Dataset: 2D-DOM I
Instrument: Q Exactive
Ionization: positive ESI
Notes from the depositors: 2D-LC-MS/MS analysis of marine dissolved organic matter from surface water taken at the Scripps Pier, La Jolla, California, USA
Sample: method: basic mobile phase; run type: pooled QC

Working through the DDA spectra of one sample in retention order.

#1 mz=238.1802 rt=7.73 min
**>50%** 126.055 [C6H8NO2+], 238.180 [C14H24NO2+ precursor]
**10-50%** 182.118 [C10H16NO2+ (C4H8 lost)]
**<10%** 191.879, 214.895
Assignment: Likely formula C14H23NO2 ([M+H]+, ion C14H24NO2+).

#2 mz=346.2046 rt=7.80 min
**>50%** 176.074 [C7H14NO2S+], 194.085 [C7H16NO3S+], 346.205 [C17H32NO4S+ precursor]
**10-50%** 110.060 [C6H8NO+], 128.071 [C6H10NO2+], 158.064 [C7H12NOS+], 298.201 [C16H28NO4+ (CH4S lost)], 328.194 [C17H30NO3S+ (H2O lost)]
**<10%** 117.037, 129.055, 135.117 [C10H15+], 159.048 [C7H11O2S+], 280.191
Assignment: Ion formula probably C17H32NO4S+.

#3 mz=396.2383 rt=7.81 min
**>50%** 83.050 [C5H7O+], 165.091 [C10H13O2+]
**10-50%** 79.055 [C6H7+], 93.070 [C7H9+], 95.050 [C6H7O+], 95.086 [C7H11+], 97.065 [C6H9O+], 100.113 [C6H14N+], 107.086 [C8H11+], 109.102 [C8H13+], 115.076 [C6H11O2+], 119.086 [C9H11+], 121.102 [C9H13+], 123.081 [C8H11O+], 125.060 [C7H9O2+], 137.097 [C9H13O+], 139.112 [C9H15O+], 140.107 [C8H14NO+], 143.071 [C7H11O3+], 163.112 [C11H15O+], 179.144 [C12H19O+], 214.147, 285.185 [C19H25O2+], 301.145 [C18H21O4+ (C3H13NO2 lost)], 319.154 [C18H23O5+ (C3H11NO lost)], 329.139, 329.173, 333.171 [C19H25O5+ (C2H9NO lost)], 347.149, 347.186 [C20H27O5+ (CH7NO lost)], 360.218 [C21H30NO4+ (2 H2O lost)], 361.164, 361.204, 378.228 [C21H32NO5+ (H2O lost)], 379.176, 396.242 [C21H34NO6+ precursor]
Assignment: Ion formula C21H34NO6+; adduct and structure open.

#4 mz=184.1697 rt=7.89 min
**>50%** 184.170 [C11H22NO+ precursor]
**10-50%** 83.086 [C6H11+], 95.086 [C7H11+ (C4H11NO lost)], 125.072, 126.128 [C8H16N+ (C3H6O lost)], 149.133 [C11H17+ (H2O + NH3 lost)], 160.978, 166.159 [C11H20N+ (H2O lost)], 167.143 [C11H19O+ (NH3 lost)]
**<10%** 97.065 [C6H9O+ (C5H13N lost)], 102.055, 107.086 [C8H11+ (C3H11NO lost)], 109.102 [C8H13+ (C3H9NO lost)], 111.081 [C7H11O+ (C4H11N lost)], 114.092 [C6H12NO+ (C5H10 lost)], 121.102 [C9H13+ (C2H9NO lost)], 125.133 [C9H17+ (C2H5NO lost)]
Assignment: Ion formula C11H22NO+; adduct and structure open. Class: Fatty Acyls.

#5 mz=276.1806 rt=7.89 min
**>50%** 167.107 [C10H15O2+], 213.112 [C11H17O4+ (C2H9NO lost)]
**10-50%** 121.102 [C9H13+], 149.096 [C10H13O+], 195.102 [C11H15O3+ (C2H11NO2 lost)], 227.128 [C12H19O4+ (CH7NO lost)]
**<10%** 93.071, 95.086 [C7H11+], 107.086 [C8H11+], 111.044, 131.086 [C10H11+], 139.112 [C9H15O+], 153.091, 177.091 [C11H13O2+ (C2H13NO3 lost)], 181.122 [C11H17O2+ (C2H9NO3 lost)], 209.118, 213.167
Assignment: Likely formula C13H22O5 ([M+NH4]+, ion C13H26NO5+).
Ranked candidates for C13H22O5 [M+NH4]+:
- dimethyl 4-oxoundecanedioate, COC(=O)CCCCCCC(=O)CCC(=O)OC (43%)
- dimethyl 6-oxoundecanedioate, COC(=O)CCCCC(=O)CCCCC(=O)OC (9%)
- dimethyl 5-oxoundecanedioate, COC(=O)CCCCCC(=O)CCCC(=O)OC (6%)
- dimethyl 2-(4-oxobutyl)heptanedioate, COC(=O)CCCCC(CCCC=O)C(=O)OC (6%)
- other (36%)

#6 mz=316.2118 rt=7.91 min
**>50%** 221.154 [C14H21O2+ (C2H9NO3 lost)]
**10-50%** 81.071 [C6H9+], 121.102 [C9H13+], 123.081 [C8H11O+], 139.076 [C8H11O2+], 185.133 [C14H17+], 187.148 [C14H19+], 203.143 [C14H19O+], 231.138 [C15H19O2+ (CH11NO3 lost)], 249.149 [C15H21O3+ (CH9NO2 lost)], 267.124, 267.160 [C15H23O4+ (CH7NO lost)]
**<10%** 79.055 [C6H7+], 93.070 [C7H9+], 95.086 [C7H11+], 105.071 [C8H9+], 107.086 [C8H11+], 111.045 [C6H7O2+], 119.086 [C9H11+], 121.065 [C8H9O+], 133.101 [C10H13+], 137.096 [C9H13O+], 141.091 [C8H13O2+], 145.101 [C11H13+], 147.081 [C10H11O+], 151.076 [C9H11O2+], 155.107 [C9H15O2+], 159.117 [C12H15+], 161.096 [C11H13O+], 161.133 [C12H17+], 165.091 [C10H13O2+], 175.113, 175.148 [C13H19+], 205.159 [C14H21O+], 281.177 [C16H25O4+ (H2O + NH3 lost)], 299.185 [C16H27O5+ (NH3 lost)]
Assignment: Ion formula C16H30NO5+; adduct and structure open.

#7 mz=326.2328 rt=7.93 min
**>50%** 158.118 [C8H16NO2+], 326.234 [C18H32NO4+ precursor]
**10-50%** 124.113 [C8H14N+], 140.107 [C8H14NO+], 155.107 [C9H15O2+], 176.129 [C8H18NO3+], 308.223 [C18H30NO3+ (H2O lost)]
**<10%** 81.071 [C6H9+], 91.055 [C7H7+], 93.071 [C7H9+], 95.086, 98.060 [C5H8NO+], 100.113 [C6H14N+], 105.071 [C8H9+], 107.086 [C8H11+], 123.081 [C8H11O+], 133.102 [C10H13+], 137.060, 141.091 [C8H13O2+], 151.112 [C10H15O+], 181.085, 213.128, 217.122, 219.139, 231.138 [C15H19O2+ (C3H13NO2 lost)], 249.113, 249.150 [C15H21O3+ (C3H11NO lost)], 259.133, 277.109, 277.144, 291.160, 291.194, 294.206, 309.134, 309.170, 309.203
Assignment: Ion formula C18H32NO4+; adduct and structure open.

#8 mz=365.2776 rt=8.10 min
**>50%** 307.272 [C17H36N2NaO+ (C2H2O2 lost)], 365.278 [C19H38N2NaO3+ precursor]
**10-50%** 126.053 [C4H9NNaO2+], 240.232 [C15H30NO+], 262.214 [C15H29NNaO+]
**<10%** 107.086, 125.096 [C8H13O+]
Assignment: Lauramidopropyl betaine, CCCCCCCCCCCC(=O)NCCC[N+](C)(C)CC(=O)[O-] or a close isomer (C19H38N2O3, [M+Na]+). Class: Carboxylic acids and derivatives.
Ranked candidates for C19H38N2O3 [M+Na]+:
- Lauramidopropyl betaine, CCCCCCCCCCCC(=O)NCCC[N+](C)(C)CC(=O)[O-] (94%)
- other (6%)

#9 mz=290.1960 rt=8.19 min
**>50%** 163.112 [C11H15O+], 195.138 [C12H19O2+ (C2H9NO3 lost)], 209.117 [C12H17O3+ (C2H11NO2 lost)], 241.144 [C13H21O4+ (CH7NO lost)]
**10-50%** 85.065 [C5H9O+], 111.045 [C6H7O2+], 121.102 [C9H13+], 125.060 [C7H9O2+], 135.117 [C10H15+], 145.101 [C11H13+], 191.107 [C12H15O2+ (C2H13NO3 lost)]
**<10%** 79.055 [C6H7+], 81.071 [C6H9+], 115.076, 119.086, 129.055, 143.071, 151.076 [C9H11O2+], 152.079, 161.082, 165.128 [C11H17O+], 174.989, 181.123, 223.134 [C13H19O3+ (CH9NO2 lost)], 239.909, 258.115, 258.151, 272.259, 273.170 [C14H25O5+ (NH3 lost)]
Assignment: Ion formula C14H28NO5+; adduct and structure open.

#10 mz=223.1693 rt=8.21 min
**>50%** 95.086 [C7H11+], 145.102 [C11H13+ (C3H10O2 lost)], 147.117 [C11H15+ (C3H8O2 lost)], 163.112 [C11H15O+ (C3H8O lost)], 163.148 [C12H19+ (C2H4O2 lost)], 205.158, 223.170 [C14H23O2+ precursor]
**10-50%** 81.070 [C6H9+], 85.065 [C5H9O+], 91.055 [C7H7+], 93.070 [C7H9+], 97.065 [C6H9O+], 105.070 [C8H9+], 107.086 [C8H11+], 109.065 [C7H9O+], 111.081 [C7H11O+], 119.086 [C9H11+], 121.101 [C9H13+], 123.081 [C8H11O+], 125.096 [C8H13O+ (C6H10O lost)], 131.086, 135.081 [C9H11O+ (C5H12O lost)], 135.117 [C10H15+ (C4H8O2 lost)], 137.097 [C9H13O+ (C5H10O lost)], 139.076 [C8H11O2+ (C6H12 lost)], 149.096 [C10H13O+ (C4H10O lost)], 151.076 [C9H11O2+ (C5H12 lost)], 161.133 [C12H17+ (C2H6O2 lost)], 163.075, 164.082, 165.128 [C11H17O+ (C3H6O lost)], 177.128 [C12H17O+ (C2H6O lost)], 187.148 [C14H19+ (2 H2O lost)], 191.107, 191.127, 205.123
Assignment: Ion formula C14H23O2+; adduct and structure open.

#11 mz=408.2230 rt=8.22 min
**>50%** 187.097 [C9H15O4+]
**10-50%** 97.102 [C7H13+], 100.113, 107.086 [C8H11+], 111.044 [C6H7O2+], 115.039 [C5H7O3+], 115.076 [C6H11O2+], 125.096 [C8H13O+], 129.055 [C6H9O3+], 143.070 [C7H11O3+], 155.070 [C8H11O3+], 161.081 [C7H13O4+], 259.155 [C13H23O5+], 373.186 [C18H29O8+ (H2O + NH3 lost)]
**<10%** 81.071, 83.050 [C5H7O+], 93.070, 95.050, 97.065 [C6H9O+], 99.081 [C6H11O+], 127.040, 127.076 [C7H11O2+], 135.081 [C9H11O+], 139.076 [C8H11O2+], 149.097 [C10H13O+], 153.091 [C9H13O2+], 161.095, 175.076 [C11H11O2+], 189.076 [C8H13O5+], 189.112 [C9H17O4+], 203.128 [C10H19O4+], 217.107, 227.126, 249.132, 359.187, 391.212
Assignment: Likely formula C18H30O9 ([M+NH4]+, ion C18H34NO9+). Class: Carboxylic acids and derivatives.

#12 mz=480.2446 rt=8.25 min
**>50%** 155.071 [C8H11O3+]
**10-50%** 87.045 [C4H7O2+], 100.112, 101.060 [C5H9O2+], 119.071 [C5H11O3+], 173.081 [C8H13O4+], 205.107 [C9H17O5+], 259.118 [C12H19O6+], 291.143, 339.290
**<10%** 83.050 [C5H7O+], 105.055 [C4H9O3+], 137.048, 187.097 [C9H15O4+], 241.107, 250.859, 265.170, 299.031, 317.126, 345.156 [C16H25O8+], 377.180 [C17H29O9+], 463.189
Assignment: Ion formula C21H38NO11+; adduct and structure open. Class: Carboxylic acids and derivatives.

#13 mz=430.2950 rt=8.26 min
**>50%** 96.081 [C6H10N+], 112.076 [C6H10NO+], 430.296 [C26H40NO4+ precursor]
**10-50%** 81.034 [C5H5O+], 93.071 [C7H9+], 95.050 [C6H7O+], 107.086 [C8H11+], 109.065 [C7H9O+], 121.065 [C8H9O+]
**<10%** 79.055 [C6H7+], 80.050 [C5H6N+], 81.070 [C6H9+], 91.055 [C7H7+], 94.066 [C6H8N+], 95.086 [C7H11+], 97.065 [C6H9O+], 100.113 [C6H14N+], 105.070 [C8H9+], 108.081 [C7H10N+], 109.102 [C8H13+], 119.086 [C9H11+], 121.102 [C9H13+], 124.076 [C7H10NO+], 126.092 [C7H12NO+], 131.086 [C10H11+], 133.102 [C10H13+], 135.081 [C9H11O+], 145.101 [C11H13+], 147.117 [C11H15+], 161.096 [C11H13O+], 171.117 [C13H15+], 178.123 [C11H16NO+], 187.149 [C14H19+], 336.252, 394.275 [C26H36NO2+ (2 H2O lost)], 412.286 [C26H38NO3+ (H2O lost)]
Assignment: Ion formula C26H40NO4+; adduct and structure open.

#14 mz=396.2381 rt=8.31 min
**>50%** 83.050 [C5H7O+], 165.091 [C10H13O2+]
**10-50%** 81.071 [C6H9+], 93.070 [C7H9+], 95.050 [C6H7O+], 95.086 [C7H11+], 100.113 [C6H14N+], 107.086 [C8H11+], 121.101 [C9H13+], 123.081 [C8H11O+], 137.096 [C9H13O+], 139.112 [C9H15O+], 140.107 [C8H14NO+], 143.070 [C7H11O3+], 161.096 [C11H13O+], 163.112 [C11H15O+], 179.143 [C12H19O+], 315.125, 329.138, 329.176 [C20H25O4+ (CH9NO2 lost)], 333.168, 347.149, 347.187 [C20H27O5+ (CH7NO lost)], 360.219 [C21H30NO4+ (2 H2O lost)], 378.228 [C21H32NO5+ (H2O lost)], 396.239 [C21H34NO6+ precursor]
**<10%** 97.065 [C6H9O+], 105.071 [C8H9+], 115.076 [C6H11O2+], 156.139 [C9H18NO+], 171.117 [C13H15+], 214.146, 343.190, 361.164, 361.201 [C21H29O5+ (H2O + NH3 lost)], 379.175
Assignment: Ion formula C21H34NO6+; adduct and structure open.

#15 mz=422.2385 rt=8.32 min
**>50%** 111.044 [C6H7O2+], 245.139 [C12H21O5+], 387.202 [C19H31O8+ (H2O + NH3 lost)]
**10-50%** 83.086 [C6H11+], 100.113, 111.081 [C7H11O+], 115.076 [C6H11O2+], 129.055 [C6H9O3+], 139.076 [C8H11O2+], 143.070 [C7H11O3+], 157.086 [C8H13O3+], 161.081 [C7H13O4+], 175.097 [C8H15O4+], 185.081 [C9H13O4+], 189.112 [C9H17O4+], 213.112 [C11H17O4+], 217.107 [C10H17O5+]
**<10%** 83.050 [C5H7O+], 93.070 [C7H9+], 95.086 [C7H11+], 97.065 [C6H9O+], 101.060 [C5H9O2+], 129.091, 140.935, 143.107 [C8H15O2+], 147.065, 171.118, 191.144, 203.090, 245.163, 285.147, 323.131, 331.682, 351.188, 362.267, 405.190
Assignment: Likely formula C19H32O9 ([M+NH4]+, ion C19H36NO9+).

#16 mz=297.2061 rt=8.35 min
**>50%** 175.148 [C13H19+]
**10-50%** 81.071 [C6H9+], 83.086 [C6H11+], 93.070 [C7H9+], 95.050 [C6H7O+], 95.086 [C7H11+], 99.045 [C5H7O2+], 105.071 [C8H9+], 107.086 [C8H11+], 109.065 [C7H9O+], 109.101 [C8H13+], 119.086 [C9H11+], 121.102 [C9H13+], 123.117 [C9H15+], 127.112 [C8H15O+], 131.086 [C10H11+], 133.101 [C10H13+], 135.117 [C10H15+], 137.096 [C9H13O+], 145.101 [C11H13+], 151.075 [C9H11O2+], 159.117 [C12H15+], 161.133 [C12H17+], 163.112 [C11H15O+], 173.133, 185.133 [C14H17+], 203.143 [C14H19O+ (C3H10O3 lost)], 205.123, 215.180 [C16H23+ (CH6O4 lost)], 233.191 [C16H25O+ (CH2O2 + H2O lost)], 237.186 [C15H25O2+ (C2H4O2 lost)], 247.170 [C16H23O2+ (CH6O2 lost)], 251.201 [C16H27O2+ (CH2O2 lost)], 261.186 [C17H25O2+ (2 H2O lost)], 265.142, 279.196 [C17H27O3+ (H2O lost)]
Assignment: Ion formula C17H29O4+; adduct and structure open.

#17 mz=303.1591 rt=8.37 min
**>50%** 245.117 [C15H17O3+ (C3H6O lost)], 303.159 [C18H23O4+ precursor]
**10-50%** 201.091 [C13H13O2+], 202.099 [C13H14O2+•], 203.107 [C13H15O2+], 227.106 [C15H15O2+ (C3H8O2 lost)], 243.138 [C16H19O2+ (C2H4O2 lost)], 261.148
**<10%** 83.086 [C6H11+], 95.086 [C7H11+], 107.086 [C8H11+], 109.065 [C7H9O+], 135.044 [C8H7O2+], 135.081 [C9H11O+], 145.101 [C11H13+], 151.076 [C9H11O2+], 161.059 [C10H9O2+], 161.096 [C11H13O+], 165.091 [C10H13O2+], 175.112 [C12H15O+], 177.054 [C10H9O3+], 185.095, 187.075 [C12H11O2+], 197.096 [C14H13O+], 199.113 [C14H15O+], 201.127 [C14H17O+], 209.097 [C15H13O+ (C3H10O3 lost)], 215.108 [C14H15O2+ (C4H8O2 lost)], 219.102 [C13H15O3+ (C5H8O lost)], 219.138 [C14H19O2+ (C4H4O2 lost)], 225.127 [C16H17O+ (C2H6O3 lost)], 243.101 [C15H15O3+ (C3H8O lost)], 257.155 [C17H21O2+ (CH2O2 lost)], 267.139 [C18H19O2+ (2 H2O lost)], 271.142, 285.148
Assignment: Ion formula C18H23O4+; adduct and structure open.

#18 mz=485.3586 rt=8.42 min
**>50%** 102.092 [C5H12NO+], 485.359 [C26H49N2O6+ precursor]
**10-50%** 184.170 [C11H22NO+]
**<10%** 84.081 [C5H10N+], 123.117 [C9H15+], 128.107 [C7H14NO+], 162.076, 202.107 [C9H16NO4+], 302.196 [C15H28NO5+], 385.270 [C20H37N2O5+]
Assignment: Likely formula C26H48N2O6 ([M+H]+, ion C26H49N2O6+). Class: Piperidines.
Ranked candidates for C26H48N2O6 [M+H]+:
- CC1(C)CC(OC(=O)CCC(=O)OC2CC(C)(C)N(CCO)C(C)(C)C2)CC(C)(C)N1CCO (49%)
- CCON1C(C)(C)CC(OC(=O)CCC(=O)OC2CC(C)(C)N(OCC)C(C)(C)C2)CC1(C)C (5%)
- other (46%)
